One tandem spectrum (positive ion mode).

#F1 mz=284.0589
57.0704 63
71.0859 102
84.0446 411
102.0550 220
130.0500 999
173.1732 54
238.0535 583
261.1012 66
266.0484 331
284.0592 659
Ion C12H14NO5S+, likely [M+H]+ of C12H13NO5S; structure open. Confidence 0.80. Retention 4.5 min.
Assigned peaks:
  57.0704 C4H9+
  84.0446 C4H6NO+
  102.0550 C4H8NO2+
  130.0500 C5H8NO3+
  238.0535 C11H12NO3S+ (loss of CH2O2)
  266.0484 C12H12NO4S+ (loss of H2O)
  284.0592 C12H14NO5S+ precursor

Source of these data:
Source given for the study: Bacteria
Mass spectrometer: Q Exactive
This injection: treatment: iron added; strain: JB182
Title: Cheese culture extracts 20190516
